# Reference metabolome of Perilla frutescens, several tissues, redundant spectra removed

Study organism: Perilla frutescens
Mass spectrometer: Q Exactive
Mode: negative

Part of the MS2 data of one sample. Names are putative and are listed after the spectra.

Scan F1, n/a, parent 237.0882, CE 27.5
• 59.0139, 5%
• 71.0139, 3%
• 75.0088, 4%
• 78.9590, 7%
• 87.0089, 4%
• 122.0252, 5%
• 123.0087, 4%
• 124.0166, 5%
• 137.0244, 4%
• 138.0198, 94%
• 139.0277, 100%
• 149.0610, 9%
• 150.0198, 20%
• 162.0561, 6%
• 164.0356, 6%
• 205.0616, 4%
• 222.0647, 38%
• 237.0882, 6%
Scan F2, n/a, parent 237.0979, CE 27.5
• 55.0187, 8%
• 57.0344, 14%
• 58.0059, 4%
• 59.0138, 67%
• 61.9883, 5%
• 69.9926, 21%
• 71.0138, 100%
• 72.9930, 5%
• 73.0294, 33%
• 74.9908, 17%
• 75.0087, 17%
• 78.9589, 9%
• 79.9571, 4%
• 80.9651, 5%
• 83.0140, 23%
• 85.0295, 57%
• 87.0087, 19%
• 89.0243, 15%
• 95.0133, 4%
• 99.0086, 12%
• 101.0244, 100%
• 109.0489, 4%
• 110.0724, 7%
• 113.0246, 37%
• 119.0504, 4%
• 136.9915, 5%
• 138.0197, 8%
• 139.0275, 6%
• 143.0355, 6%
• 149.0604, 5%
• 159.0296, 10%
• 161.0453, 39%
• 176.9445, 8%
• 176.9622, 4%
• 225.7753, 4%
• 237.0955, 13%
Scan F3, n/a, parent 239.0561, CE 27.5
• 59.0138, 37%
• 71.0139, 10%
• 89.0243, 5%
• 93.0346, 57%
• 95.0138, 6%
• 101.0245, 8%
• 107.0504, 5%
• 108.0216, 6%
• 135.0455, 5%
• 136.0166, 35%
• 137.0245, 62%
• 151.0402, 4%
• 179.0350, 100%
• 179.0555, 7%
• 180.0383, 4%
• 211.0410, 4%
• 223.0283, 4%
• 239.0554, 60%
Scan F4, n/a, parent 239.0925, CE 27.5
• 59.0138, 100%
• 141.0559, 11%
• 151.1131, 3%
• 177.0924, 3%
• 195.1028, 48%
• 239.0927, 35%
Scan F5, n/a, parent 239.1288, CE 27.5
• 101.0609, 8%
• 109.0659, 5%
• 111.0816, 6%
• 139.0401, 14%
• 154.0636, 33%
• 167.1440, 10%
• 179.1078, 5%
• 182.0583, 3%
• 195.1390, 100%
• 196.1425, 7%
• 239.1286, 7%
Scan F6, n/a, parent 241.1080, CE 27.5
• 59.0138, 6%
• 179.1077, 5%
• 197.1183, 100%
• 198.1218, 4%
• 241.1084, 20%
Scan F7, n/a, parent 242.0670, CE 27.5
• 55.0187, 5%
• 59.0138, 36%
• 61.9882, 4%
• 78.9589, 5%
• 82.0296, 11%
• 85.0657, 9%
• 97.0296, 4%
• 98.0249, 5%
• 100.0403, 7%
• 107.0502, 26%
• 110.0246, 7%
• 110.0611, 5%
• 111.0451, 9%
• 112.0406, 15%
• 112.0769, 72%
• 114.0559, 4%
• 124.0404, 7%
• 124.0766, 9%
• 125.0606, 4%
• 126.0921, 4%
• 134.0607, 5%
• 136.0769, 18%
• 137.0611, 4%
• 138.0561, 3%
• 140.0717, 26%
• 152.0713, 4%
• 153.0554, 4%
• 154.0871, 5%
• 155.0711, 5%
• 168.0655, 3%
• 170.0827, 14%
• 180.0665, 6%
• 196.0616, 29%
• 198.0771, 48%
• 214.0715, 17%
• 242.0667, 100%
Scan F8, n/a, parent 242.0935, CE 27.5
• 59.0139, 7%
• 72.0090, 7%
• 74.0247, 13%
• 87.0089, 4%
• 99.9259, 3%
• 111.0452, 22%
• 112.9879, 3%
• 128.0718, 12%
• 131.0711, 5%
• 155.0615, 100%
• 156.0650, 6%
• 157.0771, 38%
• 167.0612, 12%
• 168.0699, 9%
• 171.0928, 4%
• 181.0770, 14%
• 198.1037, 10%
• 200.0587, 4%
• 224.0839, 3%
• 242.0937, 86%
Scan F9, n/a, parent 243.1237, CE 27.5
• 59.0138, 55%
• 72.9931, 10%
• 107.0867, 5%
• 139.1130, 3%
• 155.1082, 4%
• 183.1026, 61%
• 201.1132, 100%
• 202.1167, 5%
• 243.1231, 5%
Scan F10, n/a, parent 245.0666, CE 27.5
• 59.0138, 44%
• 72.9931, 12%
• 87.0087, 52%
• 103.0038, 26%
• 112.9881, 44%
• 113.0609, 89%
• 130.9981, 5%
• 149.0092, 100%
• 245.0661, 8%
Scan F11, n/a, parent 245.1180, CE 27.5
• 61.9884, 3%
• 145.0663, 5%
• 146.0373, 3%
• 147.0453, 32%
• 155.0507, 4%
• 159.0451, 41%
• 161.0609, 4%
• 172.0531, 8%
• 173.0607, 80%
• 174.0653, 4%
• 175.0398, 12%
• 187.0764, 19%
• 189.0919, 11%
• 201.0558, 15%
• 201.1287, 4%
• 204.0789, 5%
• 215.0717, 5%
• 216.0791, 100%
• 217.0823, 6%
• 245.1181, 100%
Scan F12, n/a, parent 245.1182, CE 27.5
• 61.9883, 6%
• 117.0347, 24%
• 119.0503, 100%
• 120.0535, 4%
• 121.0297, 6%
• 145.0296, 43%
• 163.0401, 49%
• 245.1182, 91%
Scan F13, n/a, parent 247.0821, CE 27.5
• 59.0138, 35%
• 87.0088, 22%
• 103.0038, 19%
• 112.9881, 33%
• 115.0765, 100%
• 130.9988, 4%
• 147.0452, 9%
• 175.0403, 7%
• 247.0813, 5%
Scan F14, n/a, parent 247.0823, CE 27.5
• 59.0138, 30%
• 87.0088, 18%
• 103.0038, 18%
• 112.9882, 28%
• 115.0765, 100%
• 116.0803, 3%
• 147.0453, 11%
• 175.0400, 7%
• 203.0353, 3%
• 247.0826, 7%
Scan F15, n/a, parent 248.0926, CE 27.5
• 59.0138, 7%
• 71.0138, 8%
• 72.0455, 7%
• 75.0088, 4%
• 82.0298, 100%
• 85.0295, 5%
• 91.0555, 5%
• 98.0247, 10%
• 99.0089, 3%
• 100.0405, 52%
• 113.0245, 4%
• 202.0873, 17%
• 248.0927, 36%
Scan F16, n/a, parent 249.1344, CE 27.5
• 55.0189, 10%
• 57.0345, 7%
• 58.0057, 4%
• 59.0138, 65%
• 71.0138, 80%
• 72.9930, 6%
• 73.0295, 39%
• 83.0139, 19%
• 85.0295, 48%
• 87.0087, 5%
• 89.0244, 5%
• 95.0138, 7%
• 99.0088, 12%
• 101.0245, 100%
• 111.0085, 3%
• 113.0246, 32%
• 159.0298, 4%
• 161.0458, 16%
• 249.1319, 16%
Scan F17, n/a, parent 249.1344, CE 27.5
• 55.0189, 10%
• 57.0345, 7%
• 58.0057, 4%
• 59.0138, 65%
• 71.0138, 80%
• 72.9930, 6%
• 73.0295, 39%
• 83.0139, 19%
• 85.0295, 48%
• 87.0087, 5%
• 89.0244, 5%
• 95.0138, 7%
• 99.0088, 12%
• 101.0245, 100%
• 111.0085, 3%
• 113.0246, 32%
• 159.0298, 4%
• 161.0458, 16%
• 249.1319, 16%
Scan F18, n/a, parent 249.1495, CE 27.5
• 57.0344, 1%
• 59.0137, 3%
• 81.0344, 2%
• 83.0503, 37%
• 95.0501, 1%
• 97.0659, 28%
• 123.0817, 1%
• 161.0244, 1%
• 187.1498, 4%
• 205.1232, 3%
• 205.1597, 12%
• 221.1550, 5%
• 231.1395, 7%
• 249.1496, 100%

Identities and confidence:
F1 (237.0882): The ion is C11H13N2O4-.
Peaks: m/z 59.0139 C2H3O2- (loss of C9H10N2O2) | m/z 122.0252 C6H4NO2- (loss of C5H9NO2) | m/z 138.0198 C6H4NO3- (loss of C5H9NO) | m/z 139.0277 C6H5NO3-• | m/z 149.0610 C9H9O2- (loss of C2H4N2O2) | m/z 150.0198 C7H4NO3- (loss of C4H9NO) | m/z 162.0561 C9H8NO2- (loss of C2H5NO2) | m/z 164.0356 C8H6NO3- (loss of C3H7NO) | m/z 205.0616 C10H9N2O3- (loss of CH4O) | m/z 222.0647 C10H10N2O4-• | m/z 237.0882 precursor
F2 (237.0979): The ion is C9H17O7-. Class: Organooxygen compounds.
Peaks: m/z 55.0187 C3H3O- (loss of C6H14O6) | m/z 57.0344 C3H5O- (loss of C6H12O6) | m/z 59.0138 C2H3O2- (loss of C7H14O5) | m/z 71.0138 C3H3O2- (loss of C6H14O5) | m/z 72.9930 C2HO3- (loss of C7H16O4) | m/z 73.0294 C3H5O2- (loss of C6H12O5) | m/z 75.0087 C2H3O3- (loss of C7H14O4) | m/z 83.0140 C4H3O2- (loss of C5H14O5) | m/z 85.0295 C4H5O2- (loss of C5H12O5) | m/z 87.0087 C3H3O3- (loss of C6H14O4) | m/z 89.0243 C3H5O3- (loss of C6H12O4) | m/z 95.0133 C5H3O2- (loss of C4H14O5) | m/z 99.0086 C4H3O3- (loss of C5H14O4) | m/z 101.0244 C4H5O3- (loss of C5H12O4) | m/z 113.0246 C5H5O3- (loss of C4H12O4) | m/z 143.0355 C6H7O4- (loss of C3H10O3) | m/z 159.0296 C6H7O5- (loss of C3H10O2) | m/z 161.0453 C6H9O5- (loss of C3H8O2)
F3 (239.0561): The ion is C11H11O6-. Class: Benzene and substituted derivatives.
Peaks: m/z 59.0138 C2H3O2- (loss of C9H8O4) | m/z 71.0139 C3H3O2- (loss of C8H8O4) | m/z 89.0243 C3H5O3- (loss of C8H6O3) | m/z 93.0346 C6H5O- (loss of C5H6O5) | m/z 95.0138 C5H3O2- (loss of C6H8O4) | m/z 101.0245 C4H5O3- (loss of C7H6O3) | m/z 107.0504 C7H7O- (loss of C4H4O5) | m/z 135.0455 C8H7O2- (loss of C3H4O4) | m/z 136.0166 C7H4O3-• | m/z 137.0245 C7H5O3- (loss of C4H6O3) | m/z 151.0402 C8H7O3- (loss of C3H4O3) | m/z 179.0350 C9H7O4- (loss of C2H4O2) | m/z 239.0554 precursor
F4 (239.0925): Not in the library, but it fragments like 12-hydroxyjasmonic acid (O=C(O)CC1CCC(=O)C1CC=CCCO) offset by +13.9793 = +O -H2. 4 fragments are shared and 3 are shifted. That gives C12H16O5 ([M-H]-). The scaffold is a hypothesis.
Peaks: m/z 59.0138 C2H3O2- (loss of C10H12O3) | m/z 151.1131 C10H15O- (loss of C2O4) | m/z 177.0924 C11H13O2- (loss of CH2O3) | m/z 195.1028 C11H15O3- (loss of CO2) | m/z 239.0927 precursor
F5 (239.1288): C13H19O4-; most likely C13H20O4 as [M-H]-. No structure assigned.
Candidates for C13H20O4 [M-H]-, with the chance of each: CC(C)CC(=O)C1=C(O)C(CC(C)C)OC1=O, p=0.07 | CC(C)(C)C(=O)C1(O)OC(=O)C=C1C(C)(C)C (in silico), p=0.07 | not listed, p=0.86
Peaks: m/z 101.0609 C5H9O2- (loss of C8H10O2) | m/z 109.0659 C7H9O- (loss of C6H10O3) | m/z 111.0816 C7H11O- (loss of C6H8O3) | m/z 139.0401 C7H7O3- (loss of C6H12O) | m/z 154.0636 C8H10O3-• | m/z 167.1440 C11H19O- (loss of C2O3) | m/z 179.1078 C11H15O2- (loss of C2H4O2) | m/z 195.1390 C12H19O2- (loss of CO2) | m/z 239.1286 precursor
F6 (241.1080): The ion is C12H17O5-.
Peaks: m/z 59.0138 C2H3O2- (loss of C10H14O3) | m/z 179.1077 C11H15O2- (loss of CH2O3) | m/z 197.1183 C11H17O3- (loss of CO2) | m/z 241.1084 precursor
F7 (242.0670): The ion is C10H12NO6-.
Peaks: m/z 55.0187 C3H3O- (loss of C7H9NO5) | m/z 59.0138 C2H3O2- (loss of C8H9NO4) | m/z 82.0296 C4H4NO- (loss of C6H8O5) | m/z 85.0657 C5H9O- (loss of C5H3NO5) | m/z 97.0296 C5H5O2- (loss of C5H7NO4) | m/z 98.0249 C4H4NO2- (loss of C6H8O4) | m/z 100.0403 C4H6NO2- (loss of C6H6O4) | m/z 107.0502 C7H7O- (loss of C3H5NO5) | m/z 110.0246 C5H4NO2- (loss of C5H8O4) | m/z 110.0611 C6H8NO- (loss of C4H4O5) | m/z 111.0451 C6H7O2- (loss of C4H5NO4) | m/z 112.0406 C5H6NO2- (loss of C5H6O4) | m/z 112.0769 C6H10NO- (loss of C4H2O5) | m/z 114.0559 C5H8NO2- (loss of C5H4O4) | m/z 124.0404 C6H6NO2- (loss of C4H6O4) | m/z 124.0766 C7H10NO- (loss of C3H2O5) | m/z 125.0606 C7H9O2- (loss of C3H3NO4) | m/z 126.0921 C7H12NO- (loss of C3O5) | m/z 134.0607 C8H8NO- (loss of C2H4O5) | m/z 136.0769 C8H10NO- (loss of C2H2O5) | m/z 137.0611 C8H9O2- (loss of C2H3NO4) | m/z 138.0561 C7H8NO2- (loss of C3H4O4) | m/z 140.0717 C7H10NO2- (loss of C3H2O4) | m/z 152.0713 C8H10NO2- (loss of C2H2O4) | m/z 153.0554 C8H9O3- (loss of C2H3NO3) | m/z 154.0871 C8H12NO2- (loss of C2O4) | m/z 155.0711 C8H11O3- (loss of C2HNO3) | m/z 170.0827 C8H12NO3- (loss of C2O3) | m/z 180.0665 C9H10NO3- (loss of CH2O3) | m/z 196.0616 C9H10NO4- (loss of CH2O2) | m/z 198.0771 C9H12NO4- (loss of CO2) | m/z 242.0667 precursor
F8 (242.0935): C13H12N3O2-; most likely C13H13N3O2 as [M-H]-. No structure assigned.
Peaks: m/z 59.0139 C2H3O2- (loss of C11H9N3) | m/z 72.0090 C2H2NO2- (loss of C11H10N2) | m/z 74.0247 C2H4NO2- (loss of C11H8N2) | m/z 111.0452 C6H7O2- (loss of C7H5N3) | m/z 155.0615 C10H7N2- (loss of C3H5NO2) | m/z 157.0771 C10H9N2- (loss of C3H3NO2) | m/z 167.0612 C11H7N2- (loss of C2H5NO2) | m/z 171.0928 C11H11N2- (loss of C2HNO2) | m/z 181.0770 C12H9N2- (loss of CH3NO2) | m/z 198.1037 C12H12N3- (loss of CO2) | m/z 242.0937 precursor
F9 (243.1237): The ion is C12H19O5-.
Peaks: m/z 59.0138 C2H3O2- (loss of C10H16O3) | m/z 72.9931 C2HO3- (loss of C10H18O2) | m/z 107.0867 C8H11- (loss of C4H8O5) | m/z 183.1026 C10H15O3- (loss of C2H4O2) | m/z 201.1132 C10H17O4- (loss of C2H2O) | m/z 243.1231 precursor
F10 (245.0666): C10H13O7-; most likely C10H14O7 as [M-H]-. No structure assigned.
Candidates for C10H14O7 [M-H]-, with the chance of each: CCCC=CC(=O)OC(C(=O)O)C(O)C(=O)O (in silico), p=0.11 | not listed, p=0.89
Peaks: m/z 59.0138 C2H3O2- (loss of C8H10O5) | m/z 72.9931 C2HO3- (loss of C8H12O4) | m/z 87.0087 C3H3O3- (loss of C7H10O4) | m/z 103.0038 C3H3O4- (loss of C7H10O3) | m/z 112.9881 C4HO4- (loss of C6H12O3) | m/z 113.0609 C6H9O2- (loss of C4H4O5) | m/z 130.9981 C4H3O5- (loss of C6H10O2) | m/z 149.0092 C4H5O6- (loss of C6H8O) | m/z 245.0661 precursor
F11 (245.1180): C15H17O3-; most likely C15H18O3 as [M-H]-. No structure assigned.
Peaks: m/z 145.0663 C10H9O- (loss of C5H8O2) | m/z 147.0453 C9H7O2- (loss of C6H10O) | m/z 159.0451 C10H7O2- (loss of C5H10O) | m/z 161.0609 C10H9O2- (loss of C5H8O) | m/z 173.0607 C11H9O2- (loss of C4H8O) | m/z 175.0398 C10H7O3- (loss of C5H10) | m/z 187.0764 C12H11O2- (loss of C3H6O) | m/z 189.0919 C12H13O2- (loss of C3H4O) | m/z 201.0558 C12H9O3- (loss of C3H8) | m/z 201.1287 C14H17O- (loss of CO2) | m/z 215.0717 C13H11O3- (loss of C2H6) | m/z 216.0791 C13H12O3-• | m/z 245.1181 precursor
F12 (245.1182): C15H17O3-; most likely C15H18O3 as [M-H]-. No structure assigned.
Candidates for C15H18O3 [M-H]-, with the chance of each: CCC=CCCOC(=O)C=Cc1ccc(O)cc1 (in silico), p=0.10 | not listed, p=0.90
Peaks: m/z 117.0347 C8H5O- (loss of C7H12O2) | m/z 119.0503 C8H7O- (loss of C7H10O2) | m/z 121.0297 C7H5O2- (loss of C8H12O) | m/z 145.0296 C9H5O2- (loss of C6H12O) | m/z 163.0401 C9H7O3- (loss of C6H10) | m/z 245.1182 precursor
F13 (247.0821): C10H15O7-; most likely C10H16O7 as [M-H]-. No structure assigned.
Peaks: m/z 59.0138 C2H3O2- (loss of C8H12O5) | m/z 87.0088 C3H3O3- (loss of C7H12O4) | m/z 103.0038 C3H3O4- (loss of C7H12O3) | m/z 112.9881 C4HO4- (loss of C6H14O3) | m/z 115.0765 C6H11O2- (loss of C4H4O5) | m/z 147.0452 C9H7O2- (loss of CH8O5) | m/z 175.0403 C10H7O3- (loss of H8O4) | m/z 247.0813 precursor
F14 (247.0823): C10H15O7-; most likely C10H16O7 as [M-H]-. No structure assigned.
Peaks: m/z 59.0138 C2H3O2- (loss of C8H12O5) | m/z 87.0088 C3H3O3- (loss of C7H12O4) | m/z 103.0038 C3H3O4- (loss of C7H12O3) | m/z 112.9882 C4HO4- (loss of C6H14O3) | m/z 115.0765 C6H11O2- (loss of C4H4O5) | m/z 147.0453 C9H7O2- (loss of CH8O5) | m/z 175.0400 C10H7O3- (loss of H8O4) | m/z 247.0826 precursor
F15 (248.0926): The ion is C13H14NO4-.
Peaks: m/z 59.0138 C2H3O2- (loss of C11H11NO2) | m/z 71.0138 C3H3O2- (loss of C10H11NO2) | m/z 72.0455 C3H6NO- (loss of C10H8O3) | m/z 75.0088 C2H3O3- (loss of C11H11NO) | m/z 82.0298 C4H4NO- (loss of C9H10O3) | m/z 85.0295 C4H5O2- (loss of C9H9NO2) | m/z 91.0555 C7H7- (loss of C6H7NO4) | m/z 98.0247 C4H4NO2- (loss of C9H10O2) | m/z 100.0405 C4H6NO2- (loss of C9H8O2) | m/z 113.0245 C5H5O3- (loss of C8H9NO) | m/z 202.0873 C12H12NO2- (loss of CH2O2) | m/z 248.0927 precursor
F16 (249.1344): C11H21O6-; most likely C11H22O6 as [M-H]-. No structure assigned.
Peaks: m/z 55.0189 C3H3O- (loss of C8H18O5) | m/z 57.0345 C3H5O- (loss of C8H16O5) | m/z 59.0138 C2H3O2- (loss of C9H18O4) | m/z 71.0138 C3H3O2- (loss of C8H18O4) | m/z 72.9930 C2HO3- (loss of C9H20O3) | m/z 73.0295 C3H5O2- (loss of C8H16O4) | m/z 83.0139 C4H3O2- (loss of C7H18O4) | m/z 85.0295 C4H5O2- (loss of C7H16O4) | m/z 87.0087 C3H3O3- (loss of C8H18O3) | m/z 89.0244 C3H5O3- (loss of C8H16O3) | m/z 95.0138 C5H3O2- (loss of C6H18O4) | m/z 99.0088 C4H3O3- (loss of C7H18O3) | m/z 101.0245 C4H5O3- (loss of C7H16O3) | m/z 113.0246 C5H5O3- (loss of C6H16O3) | m/z 161.0458 C6H9O5- (loss of C5H12O)
F17 (249.1344): C11H21O6-; most likely C11H22O6 as [M-H]-. No structure assigned.
Peaks: m/z 55.0189 C3H3O- (loss of C8H18O5) | m/z 57.0345 C3H5O- (loss of C8H16O5) | m/z 59.0138 C2H3O2- (loss of C9H18O4) | m/z 71.0138 C3H3O2- (loss of C8H18O4) | m/z 72.9930 C2HO3- (loss of C9H20O3) | m/z 73.0295 C3H5O2- (loss of C8H16O4) | m/z 83.0139 C4H3O2- (loss of C7H18O4) | m/z 85.0295 C4H5O2- (loss of C7H16O4) | m/z 87.0087 C3H3O3- (loss of C8H18O3) | m/z 89.0244 C3H5O3- (loss of C8H16O3) | m/z 95.0138 C5H3O2- (loss of C6H18O4) | m/z 99.0088 C4H3O3- (loss of C7H18O3) | m/z 101.0245 C4H5O3- (loss of C7H16O3) | m/z 113.0246 C5H5O3- (loss of C6H16O3) | m/z 161.0458 C6H9O5- (loss of C5H12O)
F18 (249.1495): C15H21O3-; most likely C15H22O3 as [M-H]-. No structure assigned.
Peaks: m/z 57.0344 C3H5O- (loss of C12H16O2) | m/z 59.0137 C2H3O2- (loss of C13H18O) | m/z 81.0344 C5H5O- (loss of C10H16O2) | m/z 83.0503 C5H7O- (loss of C10H14O2) | m/z 97.0659 C6H9O- (loss of C9H12O2) | m/z 187.1498 C14H19- (loss of CH2O3) | m/z 205.1232 C13H17O2- (loss of C2H4O) | m/z 205.1597 C14H21O- (loss of CO2) | m/z 221.1550 C14H21O2- (loss of CO) | m/z 231.1395 C15H19O2- (loss of H2O) | m/z 249.1496 precursor
